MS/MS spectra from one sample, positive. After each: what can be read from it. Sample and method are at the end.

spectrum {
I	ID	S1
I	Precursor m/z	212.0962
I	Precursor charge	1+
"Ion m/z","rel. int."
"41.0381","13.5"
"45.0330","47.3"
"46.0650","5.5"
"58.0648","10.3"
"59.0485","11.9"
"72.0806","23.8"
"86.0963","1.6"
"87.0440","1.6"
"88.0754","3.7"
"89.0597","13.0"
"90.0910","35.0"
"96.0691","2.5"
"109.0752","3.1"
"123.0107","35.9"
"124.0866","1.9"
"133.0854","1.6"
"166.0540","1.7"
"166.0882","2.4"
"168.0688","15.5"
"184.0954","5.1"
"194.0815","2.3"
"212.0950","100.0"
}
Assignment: The ion is C7H18NO4S+. Likely class: Organic sulfonic acids and derivatives. Confidence 0.98. Observed at 339 s.
Chance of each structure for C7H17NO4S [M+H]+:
C[N+](C)(CCO)CCCS(=O)(=O)[O-] (30%)
other (70%)
Peaks:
41.0381: C3H5+
45.0330: C2H5O+
46.0650: C2H8N+
58.0648: C3H8N+
59.0485: C3H7O+
72.0806: C4H10N+
88.0754: C4H10NO+
89.0597: C4H9O2+
90.0910: C4H12NO+
123.0107: C3H7O3S+ (C4H11NO lost)
168.0688: C5H14NO3S+ (C2H4O lost)
212.0950: C7H18NO4S+ (precursor)

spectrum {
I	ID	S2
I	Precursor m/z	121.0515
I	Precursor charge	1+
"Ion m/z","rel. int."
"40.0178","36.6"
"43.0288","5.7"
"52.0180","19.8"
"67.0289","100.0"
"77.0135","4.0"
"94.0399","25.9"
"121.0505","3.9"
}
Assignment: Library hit: Purine; C5H4N4; [M+H]+; c1ncc2nc[nH]c2n1. Regioisomers cannot be ruled out by MS2. (Organoheterocyclic compounds > Imidazopyrimidines). Observed at 363 s.
Peaks:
40.0178: C2H2N+ (C3H3N3 lost)
52.0180: C3H2N+ (C2H3N3 lost)
67.0289: C3H3N2+ (C2H2N2 lost)
94.0399: C4H4N3+ (HCN lost)
121.0505: C5H5N4+ (precursor)

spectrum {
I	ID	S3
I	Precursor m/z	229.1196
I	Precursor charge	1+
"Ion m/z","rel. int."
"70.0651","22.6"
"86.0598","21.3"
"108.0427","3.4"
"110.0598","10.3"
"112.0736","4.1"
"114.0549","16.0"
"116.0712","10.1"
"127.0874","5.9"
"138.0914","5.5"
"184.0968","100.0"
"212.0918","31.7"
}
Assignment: Likely formula C10H16N2O4 ([M+H]+, ion C10H17N2O4+). Likely class: Carboxylic acids and derivatives. Confidence 0.96. Observed at 360 s.
Chance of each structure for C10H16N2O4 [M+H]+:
NC(=O)CCCC(=O)N1CCCC1C(=O)O (in silico) (21%)
other (79%)
Peaks:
70.0651: C4H8N+
86.0598: C4H8NO+
110.0598: C6H8NO+
114.0549: C5H8NO2+
116.0712: C5H10NO2+
138.0914: C8H12NO+ (C2H5NO3 lost)
184.0968: C9H14NO3+ (CH3NO lost)
212.0918: C10H14NO4+ (NH3 lost)

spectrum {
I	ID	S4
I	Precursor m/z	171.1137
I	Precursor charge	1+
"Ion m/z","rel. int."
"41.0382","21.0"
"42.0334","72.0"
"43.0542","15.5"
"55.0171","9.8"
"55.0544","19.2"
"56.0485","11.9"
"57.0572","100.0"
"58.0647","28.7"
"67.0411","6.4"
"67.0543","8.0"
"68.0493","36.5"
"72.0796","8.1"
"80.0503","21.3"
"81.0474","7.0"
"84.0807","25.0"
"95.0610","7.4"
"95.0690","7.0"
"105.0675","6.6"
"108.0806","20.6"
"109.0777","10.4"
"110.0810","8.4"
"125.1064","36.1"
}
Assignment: The ion is C8H15N2O2+. Confidence 0.99. Observed at 344 s.
Peaks:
41.0382: C3H5+
42.0334: C2H4N+
43.0542: C3H7+
55.0171: C3H3O+
55.0544: C4H7+
56.0485: C3H6N+
58.0647: C3H8N+
67.0543: C5H7+
68.0493: C4H6N+
80.0503: C5H6N+ (C3H9NO2 lost)
84.0807: C5H10N+ (C3H5NO2 lost)
95.0610: C5H7N2+ (C3H8O2 lost)
108.0806: C7H10N+ (CH5NO2 lost)
125.1064: C7H13N2+ (CH2O2 lost)

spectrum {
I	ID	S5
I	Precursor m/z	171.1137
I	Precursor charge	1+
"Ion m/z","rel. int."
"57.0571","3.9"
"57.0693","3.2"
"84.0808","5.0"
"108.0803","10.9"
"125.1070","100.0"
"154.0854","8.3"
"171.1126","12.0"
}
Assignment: Likely formula C8H14N2O2 ([M+H]+, ion C8H15N2O2+). Likely class: Carboxylic acids and derivatives. Confidence 0.88. Observed at 343 s.
Peaks:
84.0808: C5H10N+ (C3H5NO2 lost)
108.0803: C7H10N+ (CH5NO2 lost)
125.1070: C7H13N2+ (CH2O2 lost)
154.0854: C8H12NO2+ (NH3 lost)
171.1126: C8H15N2O2+ (precursor)

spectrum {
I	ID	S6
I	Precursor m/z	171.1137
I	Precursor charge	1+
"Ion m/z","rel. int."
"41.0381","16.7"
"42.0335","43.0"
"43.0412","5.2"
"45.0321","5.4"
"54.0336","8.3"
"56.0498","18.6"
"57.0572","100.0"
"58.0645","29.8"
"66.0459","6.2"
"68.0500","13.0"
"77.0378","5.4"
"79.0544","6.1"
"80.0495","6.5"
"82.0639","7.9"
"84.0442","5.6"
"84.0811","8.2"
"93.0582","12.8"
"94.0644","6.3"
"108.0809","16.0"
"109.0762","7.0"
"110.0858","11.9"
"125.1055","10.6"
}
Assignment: Likely formula C8H14N2O2 ([M+H]+, ion C8H15N2O2+). Confidence 0.94. Observed at 374 s.
Peaks:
41.0381: C3H5+
42.0335: C2H4N+
54.0336: C3H4N+
56.0498: C3H6N+
58.0645: C3H8N+
68.0500: C4H6N+
77.0378: C6H5+ (C2H10N2O2 lost)
79.0544: C6H7+ (C2H8N2O2 lost)
80.0495: C5H6N+ (C3H9NO2 lost)
84.0442: C4H6NO+ (C4H9NO lost)
84.0811: C5H10N+ (C3H5NO2 lost)
108.0809: C7H10N+ (CH5NO2 lost)
109.0762: C6H9N2+ (C2H6O2 lost)

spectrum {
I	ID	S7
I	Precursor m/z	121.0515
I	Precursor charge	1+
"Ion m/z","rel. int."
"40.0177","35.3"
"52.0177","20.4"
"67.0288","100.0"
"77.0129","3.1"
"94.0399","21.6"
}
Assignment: Neutral formula C5H4N4 ([M+H]+); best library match Purine, SMILES c1ncc2nc[nH]c2n1. Isomers are not excluded. Compound class: Imidazopyrimidines. Observed at 306 s.
Peaks:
40.0177: C2H2N+ (C3H3N3 lost)
52.0177: C3H2N+ (C2H3N3 lost)
67.0288: C3H3N2+ (C2H2N2 lost)
94.0399: C4H4N3+ (HCN lost)

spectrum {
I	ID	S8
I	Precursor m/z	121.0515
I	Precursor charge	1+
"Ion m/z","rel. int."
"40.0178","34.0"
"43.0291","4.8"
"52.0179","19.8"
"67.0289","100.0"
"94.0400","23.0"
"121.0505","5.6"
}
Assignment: Level 2: Purine | C5H4N4 | [M+H]+ | c1ncc2nc[nH]c2n1. Belongs to Organoheterocyclic compounds / Imidazopyrimidines. Observed at 336 s.
Peaks:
40.0178: C2H2N+ (C3H3N3 lost)
52.0179: C3H2N+ (C2H3N3 lost)
67.0289: C3H3N2+ (C2H2N2 lost)
94.0400: C4H4N3+ (HCN lost)
121.0505: C5H5N4+ (precursor)

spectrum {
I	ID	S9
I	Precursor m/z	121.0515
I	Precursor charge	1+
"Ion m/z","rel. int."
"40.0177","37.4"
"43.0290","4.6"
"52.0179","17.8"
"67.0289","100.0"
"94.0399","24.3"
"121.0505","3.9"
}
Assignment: Neutral formula C5H4N4 ([M+H]+); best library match Purine, SMILES c1ncc2nc[nH]c2n1. Belongs to Organoheterocyclic compounds / Imidazopyrimidines. Observed at 366 s.
Peaks:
40.0177: C2H2N+ (C3H3N3 lost)
52.0179: C3H2N+ (C2H3N3 lost)
67.0289: C3H3N2+ (C2H2N2 lost)
94.0399: C4H4N3+ (HCN lost)
121.0505: C5H5N4+ (precursor)

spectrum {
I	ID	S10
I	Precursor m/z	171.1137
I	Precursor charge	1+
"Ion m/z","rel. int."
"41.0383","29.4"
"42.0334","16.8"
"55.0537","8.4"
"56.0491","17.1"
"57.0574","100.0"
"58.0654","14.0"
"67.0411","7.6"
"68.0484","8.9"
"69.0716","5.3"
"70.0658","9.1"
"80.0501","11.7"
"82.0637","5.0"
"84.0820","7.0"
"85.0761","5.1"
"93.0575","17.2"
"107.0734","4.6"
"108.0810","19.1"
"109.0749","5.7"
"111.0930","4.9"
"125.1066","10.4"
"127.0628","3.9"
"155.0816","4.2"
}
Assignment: Likely formula C8H14N2O2 ([M+H]+, ion C8H15N2O2+). Confidence 0.94. Observed at 346 s.
Peaks:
41.0383: C3H5+
42.0334: C2H4N+
55.0537: C4H7+
56.0491: C3H6N+
58.0654: C3H8N+
68.0484: C4H6N+
70.0658: C4H8N+
80.0501: C5H6N+ (C3H9NO2 lost)
85.0761: C4H9N2+ (C4H6O2 lost)
93.0575: C6H7N+•
108.0810: C7H10N+ (CH5NO2 lost)
109.0749: C6H9N2+ (C2H6O2 lost)
125.1066: C7H13N2+ (CH2O2 lost)
155.0816: C7H11N2O2+ (CH4 lost)

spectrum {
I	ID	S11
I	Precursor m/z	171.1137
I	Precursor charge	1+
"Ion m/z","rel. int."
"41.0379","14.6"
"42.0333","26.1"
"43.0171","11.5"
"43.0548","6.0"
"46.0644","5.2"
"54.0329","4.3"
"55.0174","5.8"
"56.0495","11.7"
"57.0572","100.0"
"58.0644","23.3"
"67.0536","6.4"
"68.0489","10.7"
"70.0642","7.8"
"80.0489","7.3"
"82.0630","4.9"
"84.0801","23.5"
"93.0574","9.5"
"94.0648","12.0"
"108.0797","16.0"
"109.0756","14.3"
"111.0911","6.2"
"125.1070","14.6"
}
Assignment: Likely formula C8H14N2O2 ([M+H]+, ion C8H15N2O2+). Confidence 0.95. Observed at 314 s.
Peaks:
41.0379: C3H5+
42.0333: C2H4N+
43.0171: C2H3O+
43.0548: C3H7+
46.0644: C2H8N+
54.0329: C3H4N+
55.0174: C3H3O+
56.0495: C3H6N+
58.0644: C3H8N+
67.0536: C5H7+
68.0489: C4H6N+
70.0642: C4H8N+
80.0489: C5H6N+ (C3H9NO2 lost)
84.0801: C5H10N+ (C3H5NO2 lost)
94.0648: C6H8N+ (C2H7NO2 lost)
108.0797: C7H10N+ (CH5NO2 lost)
109.0756: C6H9N2+ (C2H6O2 lost)
111.0911: C6H11N2+ (C2H4O2 lost)
125.1070: C7H13N2+ (CH2O2 lost)

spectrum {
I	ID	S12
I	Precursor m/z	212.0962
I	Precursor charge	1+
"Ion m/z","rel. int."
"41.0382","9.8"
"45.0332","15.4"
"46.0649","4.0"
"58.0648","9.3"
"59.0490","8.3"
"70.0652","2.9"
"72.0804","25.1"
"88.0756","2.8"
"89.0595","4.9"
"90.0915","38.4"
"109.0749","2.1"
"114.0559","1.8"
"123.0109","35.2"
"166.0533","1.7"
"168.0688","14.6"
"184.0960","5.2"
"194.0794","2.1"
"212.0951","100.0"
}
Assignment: The ion is C7H18NO4S+. Likely class: Organic sulfonic acids and derivatives. Confidence 1.00. Observed at 372 s.
Chance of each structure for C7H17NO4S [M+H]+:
C[N+](C)(CCO)CCCS(=O)(=O)[O-] (30%)
other (70%)
Peaks:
41.0382: C3H5+
45.0332: C2H5O+
46.0649: C2H8N+
58.0648: C3H8N+
59.0490: C3H7O+
70.0652: C4H8N+
72.0804: C4H10N+
88.0756: C4H10NO+
89.0595: C4H9O2+
90.0915: C4H12NO+
123.0109: C3H7O3S+ (C4H11NO lost)
166.0533: C5H12NO3S+ (C2H6O lost)
168.0688: C5H14NO3S+ (C2H4O lost)
212.0951: C7H18NO4S+ (precursor)

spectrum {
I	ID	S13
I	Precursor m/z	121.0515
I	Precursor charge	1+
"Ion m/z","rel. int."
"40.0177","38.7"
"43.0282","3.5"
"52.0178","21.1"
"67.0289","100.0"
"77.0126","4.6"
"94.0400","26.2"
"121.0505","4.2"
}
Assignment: [M+H]+, C5H4N4, c1ncc2nc[nH]c2n1, Purine [level 2]. Class: Organoheterocyclic compounds / Imidazopyrimidines. Observed at 302 s.
Peaks:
40.0177: C2H2N+ (C3H3N3 lost)
52.0178: C3H2N+ (C2H3N3 lost)
67.0289: C3H3N2+ (C2H2N2 lost)
94.0400: C4H4N3+ (HCN lost)
121.0505: C5H5N4+ (precursor)

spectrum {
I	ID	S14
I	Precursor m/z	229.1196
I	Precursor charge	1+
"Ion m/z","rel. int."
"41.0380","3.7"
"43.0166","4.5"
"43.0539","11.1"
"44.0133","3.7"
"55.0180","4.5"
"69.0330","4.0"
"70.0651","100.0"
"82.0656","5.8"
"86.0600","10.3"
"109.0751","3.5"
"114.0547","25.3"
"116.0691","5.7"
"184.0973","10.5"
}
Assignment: Likely formula C10H16N2O4 ([M+H]+, ion C10H17N2O4+). Likely class: Carboxylic acids and derivatives. Confidence 0.97. Observed at 361 s.
Chance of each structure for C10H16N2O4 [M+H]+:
NC(=O)CCCC(=O)N1CCCC1C(=O)O (in silico) (13%)
CC(CC(N)=O)C(=O)N1CCCC1C(=O)O (4%)
other (83%)
Peaks:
43.0539: C3H7+
55.0180: C3H3O+
69.0330: C4H5O+
70.0651: C4H8N+
82.0656: C5H8N+
86.0600: C4H8NO+
114.0547: C5H8NO2+
184.0973: C9H14NO3+ (CH3NO lost)

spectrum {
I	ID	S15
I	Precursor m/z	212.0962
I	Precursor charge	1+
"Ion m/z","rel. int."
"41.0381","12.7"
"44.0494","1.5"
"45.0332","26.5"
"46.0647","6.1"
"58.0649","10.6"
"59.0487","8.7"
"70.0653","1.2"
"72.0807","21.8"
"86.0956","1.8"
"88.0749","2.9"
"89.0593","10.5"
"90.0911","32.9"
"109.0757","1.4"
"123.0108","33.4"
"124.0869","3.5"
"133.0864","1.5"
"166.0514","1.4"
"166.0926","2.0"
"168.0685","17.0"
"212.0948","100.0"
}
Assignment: The ion is C7H18NO4S+. Likely class: Organic sulfonic acids and derivatives. Confidence 1.00. Observed at 312 s.
Chance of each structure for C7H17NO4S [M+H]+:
C[N+](C)(CCO)CCCS(=O)(=O)[O-] (30%)
other (70%)
Peaks:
41.0381: C3H5+
44.0494: C2H6N+
45.0332: C2H5O+
46.0647: C2H8N+
58.0649: C3H8N+
59.0487: C3H7O+
72.0807: C4H10N+
86.0956: C5H12N+
88.0749: C4H10NO+
89.0593: C4H9O2+
90.0911: C4H12NO+
123.0108: C3H7O3S+ (C4H11NO lost)
133.0864: C6H13O3+ (CH5NOS lost)
168.0685: C5H14NO3S+ (C2H4O lost)
212.0948: C7H18NO4S+ (precursor)

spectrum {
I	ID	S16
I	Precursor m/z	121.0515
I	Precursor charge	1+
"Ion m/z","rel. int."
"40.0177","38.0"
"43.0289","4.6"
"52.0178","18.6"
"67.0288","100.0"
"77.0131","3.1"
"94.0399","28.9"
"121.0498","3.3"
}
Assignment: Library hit: Purine; C5H4N4; [M+H]+; c1ncc2nc[nH]c2n1. Regioisomers cannot be ruled out by MS2. Belongs to Organoheterocyclic compounds / Imidazopyrimidines. Observed at 332 s.
Peaks:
40.0177: C2H2N+ (C3H3N3 lost)
52.0178: C3H2N+ (C2H3N3 lost)
67.0288: C3H3N2+ (C2H2N2 lost)
94.0399: C4H4N3+ (HCN lost)
121.0498: C5H5N4+ (precursor)

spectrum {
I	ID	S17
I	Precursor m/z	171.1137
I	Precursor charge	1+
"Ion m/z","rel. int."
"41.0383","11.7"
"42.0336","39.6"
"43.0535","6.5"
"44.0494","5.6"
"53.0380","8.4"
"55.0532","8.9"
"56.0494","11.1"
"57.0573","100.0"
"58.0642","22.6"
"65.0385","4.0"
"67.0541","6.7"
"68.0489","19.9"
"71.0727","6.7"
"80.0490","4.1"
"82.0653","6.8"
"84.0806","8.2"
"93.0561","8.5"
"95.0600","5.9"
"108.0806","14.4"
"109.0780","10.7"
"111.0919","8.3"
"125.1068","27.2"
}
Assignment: Likely formula C8H14N2O2 ([M+H]+, ion C8H15N2O2+). Confidence 0.95. Observed at 316 s.
Peaks:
41.0383: C3H5+
42.0336: C2H4N+
43.0535: C3H7+
44.0494: C2H6N+
53.0380: C4H5+
55.0532: C4H7+
56.0494: C3H6N+
58.0642: C3H8N+
65.0385: C5H5+
67.0541: C5H7+
68.0489: C4H6N+
80.0490: C5H6N+ (C3H9NO2 lost)
82.0653: C5H8N+ (C3H7NO2 lost)
84.0806: C5H10N+ (C3H5NO2 lost)
95.0600: C5H7N2+ (C3H8O2 lost)
108.0806: C7H10N+ (CH5NO2 lost)
111.0919: C6H11N2+ (C2H4O2 lost)
125.1068: C7H13N2+ (CH2O2 lost)

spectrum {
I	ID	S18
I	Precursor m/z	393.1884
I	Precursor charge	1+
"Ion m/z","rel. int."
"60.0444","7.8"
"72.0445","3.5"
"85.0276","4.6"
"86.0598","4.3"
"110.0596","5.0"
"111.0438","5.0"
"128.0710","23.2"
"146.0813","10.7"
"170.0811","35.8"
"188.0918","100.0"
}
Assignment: Likely formula C16H28N2O9 ([M+H]+, ion C16H29N2O9+). Likely class: Organooxygen compounds. Confidence 0.82. Observed at 369 s.
Chance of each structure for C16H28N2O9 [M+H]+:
CC(=O)NC1C(O)C(C)OC(OC2C(O)C(C)OC(O)C2NC(C)=O)C1O (in silico) (11%)
alpha-FucpNAc-(1->3)-FucpNAc, CC(=O)NC1C(OC2C(O)C(C)OC(O)C2NC(C)=O)OC(C)C(O)C1O (3%)
other (86%)
Peaks:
60.0444: C2H6NO+
85.0276: C4H5O2+
86.0598: C4H8NO+
110.0596: C6H8NO+
111.0438: C6H7O2+
128.0710: C6H10NO2+
146.0813: C6H12NO3+
170.0811: C8H12NO3+
188.0918: C8H14NO4+

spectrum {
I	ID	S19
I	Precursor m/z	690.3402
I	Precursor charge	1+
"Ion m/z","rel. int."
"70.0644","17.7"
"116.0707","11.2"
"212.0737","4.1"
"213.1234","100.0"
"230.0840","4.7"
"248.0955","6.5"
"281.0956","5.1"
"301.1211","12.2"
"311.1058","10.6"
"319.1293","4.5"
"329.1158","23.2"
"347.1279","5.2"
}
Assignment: The ion is C30H52N5O11S+. Confidence 0.91. Observed at 300 s.
Peaks:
70.0644: C4H8N+
116.0707: C5H10NO2+
212.0737: C10H14NO2S+
213.1234: C10H17N2O3+
230.0840: C10H16NO3S+

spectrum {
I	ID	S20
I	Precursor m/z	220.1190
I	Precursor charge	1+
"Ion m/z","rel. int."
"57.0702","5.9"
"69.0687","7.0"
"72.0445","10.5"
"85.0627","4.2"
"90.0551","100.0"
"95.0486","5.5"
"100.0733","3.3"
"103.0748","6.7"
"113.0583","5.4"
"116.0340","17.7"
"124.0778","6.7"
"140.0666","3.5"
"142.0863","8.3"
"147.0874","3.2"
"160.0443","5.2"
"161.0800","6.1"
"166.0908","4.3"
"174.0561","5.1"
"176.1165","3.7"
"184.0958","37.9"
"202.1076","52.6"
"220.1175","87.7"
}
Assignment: pantothenic acid, C9H17NO5, [M+H]+, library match (level 2). SMILES CC(C)(CO)C(O)C(=O)NCCC(=O)O. Compound class: Organic oxygen compounds > Organooxygen compounds. Observed at 363 s.
Peaks:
57.0702: C4H9+
72.0445: C3H6NO+
90.0551: C3H8NO2+
95.0486: C6H7O+
103.0748: C5H11O2+ from *C(O)C(C)(C)CO
116.0340: C4H6NO3+ from *C(=O)NCCC(=O)O
142.0863: C7H12NO2+ (C2H6O3 lost)
184.0958: C9H14NO3+ (2 H2O lost)
202.1076: C9H16NO4+ (H2O lost)
220.1175: C9H18NO5+ (precursor)

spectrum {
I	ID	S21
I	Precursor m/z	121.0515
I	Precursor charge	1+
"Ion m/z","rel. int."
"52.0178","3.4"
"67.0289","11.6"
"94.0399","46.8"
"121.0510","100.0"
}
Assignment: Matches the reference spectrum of Purine. Formula C5H4N4, ion [M+H]+, structure c1ncc2nc[nH]c2n1. Belongs to Organoheterocyclic compounds > Imidazopyrimidines. Observed at 365 s.
Peaks:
52.0178: C3H2N+ (C2H3N3 lost)
67.0289: C3H3N2+ (C2H2N2 lost)
94.0399: C4H4N3+ (HCN lost)
121.0510: C5H5N4+ (precursor)

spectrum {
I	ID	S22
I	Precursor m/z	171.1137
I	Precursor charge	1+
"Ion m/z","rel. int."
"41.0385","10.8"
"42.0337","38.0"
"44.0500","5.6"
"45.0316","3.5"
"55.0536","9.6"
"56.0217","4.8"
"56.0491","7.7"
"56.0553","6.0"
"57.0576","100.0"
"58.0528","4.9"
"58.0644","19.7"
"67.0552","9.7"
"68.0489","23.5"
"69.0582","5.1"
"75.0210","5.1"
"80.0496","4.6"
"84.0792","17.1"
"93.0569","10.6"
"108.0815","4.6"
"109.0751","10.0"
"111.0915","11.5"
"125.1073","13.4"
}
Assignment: Likely formula C8H14N2O2 ([M+H]+, ion C8H15N2O2+). Confidence 0.93. Observed at 378 s.
Peaks:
41.0385: C3H5+
42.0337: C2H4N+
44.0500: C2H6N+
55.0536: C4H7+
56.0491: C3H6N+
58.0644: C3H8N+
68.0489: C4H6N+
80.0496: C5H6N+ (C3H9NO2 lost)
93.0569: C6H7N+•
108.0815: C7H10N+ (CH5NO2 lost)
109.0751: C6H9N2+ (C2H6O2 lost)
111.0915: C6H11N2+ (C2H4O2 lost)
125.1073: C7H13N2+ (CH2O2 lost)

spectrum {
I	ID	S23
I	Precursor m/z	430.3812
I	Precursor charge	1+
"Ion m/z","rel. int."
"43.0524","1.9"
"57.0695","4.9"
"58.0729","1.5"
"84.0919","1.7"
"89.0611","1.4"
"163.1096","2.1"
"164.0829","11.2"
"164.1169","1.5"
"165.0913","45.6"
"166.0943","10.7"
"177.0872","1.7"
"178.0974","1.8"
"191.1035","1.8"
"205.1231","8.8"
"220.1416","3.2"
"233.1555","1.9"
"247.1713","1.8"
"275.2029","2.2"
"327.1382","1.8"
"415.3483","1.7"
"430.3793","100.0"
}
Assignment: No annotation. Observed at 387 s.

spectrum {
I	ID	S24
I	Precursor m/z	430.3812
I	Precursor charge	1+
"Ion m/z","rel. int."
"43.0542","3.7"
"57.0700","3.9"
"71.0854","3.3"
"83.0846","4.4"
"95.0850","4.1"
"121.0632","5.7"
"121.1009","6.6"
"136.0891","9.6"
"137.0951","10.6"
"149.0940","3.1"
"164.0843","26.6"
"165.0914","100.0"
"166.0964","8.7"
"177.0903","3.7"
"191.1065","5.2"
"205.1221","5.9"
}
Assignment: No annotation. Observed at 391 s.

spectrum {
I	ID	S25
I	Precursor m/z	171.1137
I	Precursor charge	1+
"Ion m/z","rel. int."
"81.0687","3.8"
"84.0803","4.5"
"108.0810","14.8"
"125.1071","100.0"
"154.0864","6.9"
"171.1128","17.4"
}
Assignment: Likely formula C8H14N2O2 ([M+H]+, ion C8H15N2O2+). Likely class: Carboxylic acids and derivatives. Confidence 0.90. Observed at 315 s.
Peaks:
84.0803: C5H10N+ (C3H5NO2 lost)
108.0810: C7H10N+ (CH5NO2 lost)
125.1071: C7H13N2+ (CH2O2 lost)
154.0864: C8H12NO2+ (NH3 lost)
171.1128: C8H15N2O2+ (precursor)

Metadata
Source: Mus musculus
Instrument: Agilent 6545 series quadrupole
Material: feces
Strain: C57BL/6
Time: day 5
Mouse group: C
Dataset: Microbe-metabolite associations linked to the rebounding murine gut microbiome post-colonization with vancomycin resistant Enterococcus faecium
